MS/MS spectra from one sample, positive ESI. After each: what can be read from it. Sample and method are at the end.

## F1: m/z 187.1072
+ (up to 4%): 82.066,83.069. ++ (4 to 15%): 70.066 [C4H8N+],128.071 [C6H10NO2+ loss of C2H5NO],129.074,187.106 [precursor]. ++++ (over 50%): 116.071 [C5H10NO2+ loss of C3H5NO].
What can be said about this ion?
C8H15N2O3+; most likely C8H14N2O3 as [M+H]+. No structure assigned. Likely class: Carboxylic acids and derivatives. Elutes at 2.3 min.
Ranked candidates for C8H14N2O3 [M+H]+: Alanyl-proline, CC(N)C(=O)N1CCCC1C(=O)O (24%) | 1-[2-(methylamino)acetyl]pyrrolidine-2-carboxylic acid, CNCC(=O)N1CCCC1C(=O)O (3%) | none of these (73%)

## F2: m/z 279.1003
++ (4 to 15%): 61.011 [C2H5S+],102.055 [C4H8NO2+ (*CCC(N)C(=O)O)],157.167,168.065 [C8H10NO3+],197.859,214.876,216.068,261.288. +++ (15 to 50%): 56.050 [C3H6N+],70.066,130.049 [C5H8NO3+ (*C(=O)CCC(N)C(=O)O)],149.023,279.100 [precursor]. ++++ (over 50%): 84.045 [C4H6NO+],104.053 [C4H10NS+],133.032 [C5H9O2S+ (*C(CCSC)C(=O)O)],150.058 [C5H12NO2S+ (*NC(CCSC)C(=O)O)].
Best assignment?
Level 2: gamma-Glutamylmethionine | C10H18N2O5S | [M+H]+ | CSCCC(NC(=O)CCC(N)C(=O)O)C(=O)O. Compound class: Organic acids and derivatives / Carboxylic acids and derivatives. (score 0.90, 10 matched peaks). Elutes at 4.0 min.

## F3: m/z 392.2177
++ (4 to 15%): 57.071 [C4H9+],92.011,116.952,167.033,210.137,249.160 [C14H21N2O2+],277.154. +++ (15 to 50%): 70.066 [C4H8N+],71.086 [C5H11+],86.097 [C5H12N+],116.071 [C5H10NO2+],136.076 [C8H10NO+],150.026. ++++ (over 50%): 149.023 [C8H5O3+].
Annotation?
C20H30N3O5+; most likely C20H29N3O5 as [M+H]+. No structure assigned. Likely class: Carboxylic acids and derivatives. Elutes at 7.3 min.
Ranked candidates for C20H29N3O5 [M+H]+: Tyr-Ile-Pro, CCC(C)C(NC(=O)C(N)Cc1ccc(O)cc1)C(=O)N1CCCC1C(=O)O (6%) | Tyr-Leu-Pro, CC(C)CC(NC(=O)C(N)Cc1ccc(O)cc1)C(=O)N1CCCC1C(=O)O (6%) | none of these (88%)

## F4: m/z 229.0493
++ (4 to 15%): 68.997 [C3HO2+],85.874,124.096,186.103,214.805. +++ (15 to 50%): 157.065 [C11H9O+ loss of C2O3],185.059 [C12H9O2+ loss of CO2]. ++++ (over 50%): 229.049 [precursor].
Which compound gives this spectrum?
The ion is C13H9O4+. Elutes at 15.1 min.
Ranked candidates for C13H8O4 [M+H]+: Urolithin, O=c1oc2cc(O)ccc2c2ccc(O)cc12 (11%) | none of these (89%)

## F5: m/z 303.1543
+ (up to 4%): 116.149,129.101,186.912,194.081 [C10H12NO3+],204.097,299.975. ++ (4 to 15%): 70.066 [C4H8N+],130.050 [C5H8NO3+],133.061 [C4H9N2O3+],143.118 [C7H15N2O+],147.076,170.080,171.113 [C8H15N2O2+],176.070 [C10H10NO2+],187.072 [C7H11N2O4+],188.091,190.085,218.081 [C12H12NO3+ loss of CH11NO3],235.107,238.106,250.107 [C13H16NO4+ loss of 2 H2O + NH3],285.144. +++ (15 to 50%): 71.050 [C4H7O+],72.081 [C4H10N+],98.060 [C5H8NO+],99.044 [C5H7O2+],116.071 [C5H10NO2+]. ++++ (over 50%): 303.154 [precursor].
What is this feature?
The ion is C13H23N2O6+. Elutes at 2.1 min.
Ranked candidates for C13H22N2O6 [M+H]+: Mycosporine glutaminol, COC1=C(NC(CO)CCC(N)=O)CC(O)(CO)CC1=O (18%) | none of these (82%)

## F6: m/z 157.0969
+ (up to 4%): 55.018,55.055,56.966,75.067,84.081,85.084,86.097,91.038,93.070,98.060,111.081,117.026,139.050,139.075,140.107,146.997,157.097 [precursor]. +++ (15 to 50%): 114.055 [C5H8NO2+ loss of C2H5N],129.102 [C6H13N2O+ loss of CO]. ++++ (over 50%): 72.081 [C4H10N+ loss of C3H3NO2].
What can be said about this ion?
The ion is C7H13N2O2+. Elutes at 2.3 min.

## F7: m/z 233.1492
+ (up to 4%): 56.050 [C3H6N+],58.066 [C3H8N+],59.074,70.066 [C4H8N+],84.045 [C4H6NO+],84.081 [C5H10N+],86.097 [C5H12N+],88.040 [C3H6NO2+],100.076 [C5H10NO+],102.055 [C4H8NO2+],116.070 [C5H10NO2+],117.074,118.075,130.050 [C5H8NO3+],146.081 [C6H12NO3+ loss of C4H9NO],171.149 [C9H19N2O+ loss of CH2O3],189.124 [C8H17N2O3+ loss of C2H4O],198.066,215.140 [C10H19N2O3+ loss of H2O]. ++ (4 to 15%): 60.082 [C3H10N+],72.082 [C4H10N+],187.144 [C9H19N2O2+ loss of CH2O2]. ++++ (over 50%): 233.149 [precursor].
What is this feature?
The ion is C10H21N2O4+. Likely class: Carboxylic acids and derivatives. Elutes at 2.2 min.

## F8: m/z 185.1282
+ (up to 4%): 72.081,154.870. ++ (4 to 15%): 86.097 [C5H12N+ loss of C4H5NO2],98.060 [C5H8NO+ loss of C4H9NO],100.076 [C5H10NO+ loss of C4H7NO],110.072. +++ (15 to 50%): 125.107 [C7H13N2+ loss of C2H4O2],143.118 [C7H15N2O+ loss of C2H2O],185.128 [precursor]. ++++ (over 50%): 126.091 [C7H12NO+ loss of C2H5NO].
Best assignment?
The ion is C9H17N2O2+. Likely class: Pyrrolidines. Elutes at 5.6 min.

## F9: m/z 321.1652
++ (4 to 15%): 52.046,98.060 [C5H8NO+],104.986,126.055 [C6H8NO2+],239.073. +++ (15 to 50%): 144.066 [C6H10NO3+],168.066 [C8H10NO3+],186.076 [C8H12NO4+],276.107. ++++ (over 50%): 138.055 [C7H8NO2+].
Annotation?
The ion is C13H25N2O7+. Likely class: Organooxygen compounds. Elutes at 3.9 min.

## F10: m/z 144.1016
+ (up to 4%): 58.066,70.066,73.065,82.066,84.081,86.061,128.071. ++ (4 to 15%): 74.024 [C2H4NO2+ loss of C5H10],88.040 [C3H6NO2+ loss of C4H8],100.076 [C5H10NO+ loss of C2H4O]. ++++ (over 50%): 60.082 [C3H10N+ loss of C4H4O2],87.045 [C4H7O2+ loss of C3H7N].
What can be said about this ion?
The ion is C7H14NO2+. Elutes at 1.9 min.
Ranked candidates for C7H14NO2 [M]+: 2-(1-methylaziridin-1-ium-1-yl)ethyl acetate, CC(=O)OCC[N+]1(C)CC1 (10%) | 2-acetyloxyethenyl(trimethyl)azanium, CC(=O)OC=C[N+](C)(C)C (4%) | none of these (86%)

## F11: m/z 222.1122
++ (4 to 15%): 93.070 [C7H9+],113.949,222.112 [precursor]. +++ (15 to 50%): 166.086 [C9H12NO2+ loss of C3H4O]. ++++ (over 50%): 120.081 [C8H10N+].
Best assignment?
C12H16NO3+; most likely C12H15NO3 as [M+H]+. No structure assigned. Elutes at 13.2 min.

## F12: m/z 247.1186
+ (up to 4%): 55.930,71.959,89.015,131.171. ++ (4 to 15%): 92.013,159.092 [C10H11N2+ loss of C2H4N2O2]. +++ (15 to 50%): 204.113 [C11H14N3O+ loss of HNCO],230.092 [C12H12N3O2+ loss of NH3]. ++++ (over 50%): 187.086 [C11H11N2O+ loss of CH4N2O].
Annotation?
C12H15N4O2+; most likely C12H14N4O2 as [M+H]+. No structure assigned. Elutes at 11.4 min.

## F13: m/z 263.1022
+ (up to 4%): 91.055,103.055,175.086,203.081,245.091. +++ (15 to 50%): 70.066 [C4H8N+]. ++++ (over 50%): 116.071 [C5H10NO2+],120.081 [C8H10N+].
Annotation?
Best ion formula, uncertain: C13H15N2O4+. Likely class: Carboxylic acids and derivatives. Elutes at 7.6 min.
Ranked candidates for C13H14N2O4 [M+H]+: O=C(O)CC1NC(=O)C(Cc2ccccc2)NC1=O (7%) | 6-amino-3-benzyl-1,4-oxazocane-2,5,8-trione, NC1CC(=O)OC(=O)C(Cc2ccccc2)NC1=O (4%) | none of these (89%)

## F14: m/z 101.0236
+ (up to 4%): 56.050,56.966,59.061,92.011,98.008. ++ (4 to 15%): 55.055,59.050,83.050,91.040. +++ (15 to 50%): 101.024 [precursor]. ++++ (over 50%): 55.019 [C3H3O+ loss of CH2O2],73.029 [C3H5O2+ loss of CO].
What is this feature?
The ion is C4H5O3+. Elutes at 2.7 min.
Ranked candidates for C4H6O4 [M+H-H2O]+: Succinic acid, O=C(O)CCC(=O)O (30%) | Methylmalonic acid, CC(C(=O)O)C(=O)O (6%) | none of these (64%)

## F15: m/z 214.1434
+ (up to 4%): 55.055. ++ (4 to 15%): 82.066 [C5H8N+],95.050 [C6H7O+],131.974,168.139 [C10H18NO+ loss of CH2O2]. +++ (15 to 50%): 214.144 [precursor]. ++++ (over 50%): 128.071 [C6H10NO2+ loss of C5H10O].
Identity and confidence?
The ion is C11H20NO3+. Likely class: Carboxylic acids and derivatives. Elutes at 4.9 min.

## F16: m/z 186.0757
+ (up to 4%): 60.045,61.029,68.050,69.034,70.066,80.050,81.034,82.066,86.097,99.044,108.045,110.072,114.055,127.031,127.040,129.102,140.071. ++ (4 to 15%): 84.045 [C4H6NO+],96.045 [C5H6NO+ loss of C3H6O3],97.029 [C5H5O2+ loss of C3H7NO2],98.061 [C5H8NO+ loss of C3H4O3],109.029 [C6H5O2+ loss of C2H7NO2],168.102. +++ (15 to 50%): 126.055 [C6H8NO2+ loss of C2H4O2],144.065 [C6H10NO3+ loss of C2H2O],168.065 [C8H10NO3+ loss of H2O],186.076 [precursor]. ++++ (over 50%): 138.055 [C7H8NO2+ loss of CH4O2].
Annotation?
The ion is C8H12NO4+. Likely class: Organooxygen compounds. Possibly formed in the source. Elutes at 1.9 min.

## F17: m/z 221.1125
++ (4 to 15%): 51.910,54.030,55.080,56.050 [C3H6N+],74.024 [C2H4NO2+],88.040 [C3H6NO2+],102.055 [C4H8NO2+],116.035 [C4H6NO3+],130.050 [C5H8NO3+ loss of C3H9NO2],159.077 [C6H11N2O3+ loss of C2H6O2],203.067,204.043,221.112 [precursor]. +++ (15 to 50%): 104.107 [C5H14NO+],120.066 [C4H10NO3+],134.045 [C4H8NO4+ loss of C4H9NO],177.025,178.064,203.102. ++++ (over 50%): 60.045 [C2H6NO+],74.061 [C3H8NO+].
Identity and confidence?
C8H17N2O5+; most likely C8H16N2O5 as [M+H]+. No structure assigned. Likely class: Carboxylic acids and derivatives. Elutes at 1.8 min.
Ranked candidates for C8H16N2O5 [M+H]+: threonyl-threonine, CC(O)C(N)C(=O)NC(C(=O)O)C(C)O (31%) | none of these (69%)

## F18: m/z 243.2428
+ (up to 4%): 51.958,72.081,85.102,115.139,140.980,145.026,219.975. ++ (4 to 15%): 81.071 [C6H9+],123.117 [C9H15+],155.143 [C10H19O+ loss of C4H12N2],226.217 [C14H28NO+ loss of NH3]. +++ (15 to 50%): 243.243 [precursor]. ++++ (over 50%): 212.200 [C13H26NO+ loss of CH5N].
Identity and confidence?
C14H31N2O+; most likely C14H30N2O as [M+H]+. No structure assigned. Elutes at 18.8 min.
Ranked candidates for C14H30N2O [M+H]+: N-[3-(methylamino)propyl]decanamide, CCCCCCCCCC(=O)NCCCNC (in silico) (18%) | none of these (82%)

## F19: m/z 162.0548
+ (up to 4%): 104.027. ++ (4 to 15%): 91.055 [C7H7+ loss of C2HNO2],134.060 [C8H8NO+ loss of CO]. +++ (15 to 50%): 144.044 [C9H6NO+ loss of H2O]. ++++ (over 50%): 118.065 [C8H8N+ loss of CO2],162.055 [precursor].
Annotation?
The ion is C9H8NO2+. Elutes at 12.1 min.

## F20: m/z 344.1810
++ (4 to 15%): 62.898,64.033,72.082 [C4H10N+],115.917,157.979,196.060,229.118 [C10H17N2O4+],231.097 [C9H15N2O5+],234.066. +++ (15 to 50%): 70.066 [C4H8N+],86.097 [C5H12N+],183.113 [C9H15N2O2+],201.123 [C9H17N2O3+]. ++++ (over 50%): 116.071 [C5H10NO2+].
Which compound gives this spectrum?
C15H26N3O6+; most likely C15H25N3O6 as [M+H]+. No structure assigned. Likely class: Polypeptides. Elutes at 4.9 min.
Ranked candidates for C15H25N3O6 [M+H]+: Ile-Asp-Pro, CCC(C)C(N)C(=O)NC(CC(=O)O)C(=O)N1CCCC1C(=O)O (49%) | Leu-Asp-Pro, CC(C)CC(N)C(=O)NC(CC(=O)O)C(=O)N1CCCC1C(=O)O (11%) | none of these (40%)

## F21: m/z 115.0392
++ (4 to 15%): 55.019 [C3H3O+ loss of C2H4O2],69.034 [C4H5O+ loss of CH2O2],70.066,72.938,73.065,73.938,90.948,91.949,97.065,108.959,109.959. +++ (15 to 50%): 55.935,59.050 [C3H7O+ loss of C2O2],69.071,115.039 [precursor]. ++++ (over 50%): 87.045 [C4H7O2+ loss of CO].
What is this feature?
The ion is C5H7O3+. Possibly formed in the source. Elutes at 3.8 min.

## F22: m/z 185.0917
++ (4 to 15%): 58.993,81.045 [C4H5N2+],123.055 [C6H7N2O+ loss of C2H6O2],139.077,141.065,157.097 [C7H13N2O2+ loss of CO],167.081 [C8H11N2O2+ loss of H2O]. +++ (15 to 50%): 70.066 [C4H8N+],95.061 [C5H7N2+ loss of C3H6O3],128.071 [C6H10NO2+ loss of C2H3NO],139.087 [C7H11N2O+ loss of CH2O2],167.045. ++++ (over 50%): 82.066 [C5H8N+],185.092 [precursor].
Identity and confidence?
The ion is C8H13N2O3+. Likely class: Carboxylic acids and derivatives. Elutes at 2.0 min.

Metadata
Mass spectrometer: Q Exactive
This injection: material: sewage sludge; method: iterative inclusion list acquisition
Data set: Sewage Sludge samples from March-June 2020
